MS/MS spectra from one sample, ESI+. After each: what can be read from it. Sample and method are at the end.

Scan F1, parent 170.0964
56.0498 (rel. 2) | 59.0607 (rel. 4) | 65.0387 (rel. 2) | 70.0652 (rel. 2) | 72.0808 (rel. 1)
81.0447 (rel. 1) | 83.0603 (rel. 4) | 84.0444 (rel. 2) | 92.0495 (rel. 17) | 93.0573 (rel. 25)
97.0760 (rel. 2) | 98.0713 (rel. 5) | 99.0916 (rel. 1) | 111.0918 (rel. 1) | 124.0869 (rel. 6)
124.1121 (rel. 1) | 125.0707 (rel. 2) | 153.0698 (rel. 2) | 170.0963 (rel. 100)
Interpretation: The ion is C12H12N+. Class: Benzene and substituted derivatives. It comes off at 333 s.
Fragment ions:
m/z 56.0498 C3H6N+ (C9H6 lost)
m/z 65.0387 C5H5+ (C7H7N lost)
m/z 70.0652 C4H8N+ (C8H4 lost)
m/z 92.0495 C6H6N+ (C6H6 lost)
m/z 93.0573 C6H7N+•
m/z 153.0698 C12H9+ (NH3 lost)
m/z 170.0963 precursor

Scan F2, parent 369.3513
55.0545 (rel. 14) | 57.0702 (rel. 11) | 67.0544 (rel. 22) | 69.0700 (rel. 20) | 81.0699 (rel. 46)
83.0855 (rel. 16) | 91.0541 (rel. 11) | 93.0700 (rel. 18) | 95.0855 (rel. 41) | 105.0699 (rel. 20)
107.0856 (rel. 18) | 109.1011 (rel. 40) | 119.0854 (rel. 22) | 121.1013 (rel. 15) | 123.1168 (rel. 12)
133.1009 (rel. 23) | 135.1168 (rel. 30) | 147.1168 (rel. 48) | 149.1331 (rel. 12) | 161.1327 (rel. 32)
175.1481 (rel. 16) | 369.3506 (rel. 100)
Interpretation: The ion is C27H45+. Class: Steroids and steroid derivatives. It comes off at 333 s.
Fragment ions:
m/z 55.0545 C4H7+
m/z 57.0702 C4H9+
m/z 67.0544 C5H7+
m/z 69.0700 C5H9+
m/z 81.0699 C6H9+
m/z 83.0855 C6H11+
m/z 91.0541 C7H7+
m/z 93.0700 C7H9+
m/z 95.0855 C7H11+
m/z 105.0699 C8H9+
m/z 107.0856 C8H11+
m/z 109.1011 C8H13+
m/z 119.0854 C9H11+
m/z 121.1013 C9H13+
m/z 123.1168 C9H15+
m/z 133.1009 C10H13+
m/z 135.1168 C10H15+
m/z 147.1168 C11H15+
m/z 149.1331 C11H17+
m/z 161.1327 C12H17+
m/z 175.1481 C13H19+ (C14H26 lost)
m/z 369.3506 precursor

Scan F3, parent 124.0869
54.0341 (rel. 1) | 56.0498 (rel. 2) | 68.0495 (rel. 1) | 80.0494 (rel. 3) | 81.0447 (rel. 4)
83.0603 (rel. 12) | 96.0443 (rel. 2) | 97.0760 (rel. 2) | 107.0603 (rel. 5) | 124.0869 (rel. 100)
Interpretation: The ion is C6H10N3+. May be an in-source fragment. It comes off at 334 s.
Fragment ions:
m/z 54.0341 C3H4N+ (C3H6N2 lost)
m/z 56.0498 C3H6N+ (C3H4N2 lost)
m/z 68.0495 C4H6N+ (C2H4N2 lost)
m/z 80.0494 C5H6N+ (CH4N2 lost)
m/z 81.0447 C4H5N2+ (C2H5N lost)
m/z 83.0603 C4H7N2+ (C2H3N lost)
m/z 97.0760 C5H9N2+ (HCN lost)
m/z 107.0603 C6H7N2+ (NH3 lost)
m/z 124.0869 precursor

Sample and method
Sample origin: Mus musculus
Instrument: Q Exactive
Preparation in this study: Aqueous-organic mixed extraction of frozen tissue; reverse phase C8 LC, Q Exactive Plus, positive ESI, data-dependent MS2; sulfadimethoxine and sulfachloropyridazine internal standards.
Treatment: uninfected control
Time: 12 days post infection
Material: colon contents
Method: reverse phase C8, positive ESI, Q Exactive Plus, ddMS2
Title: Mice GIMap Large-Intestine Positive
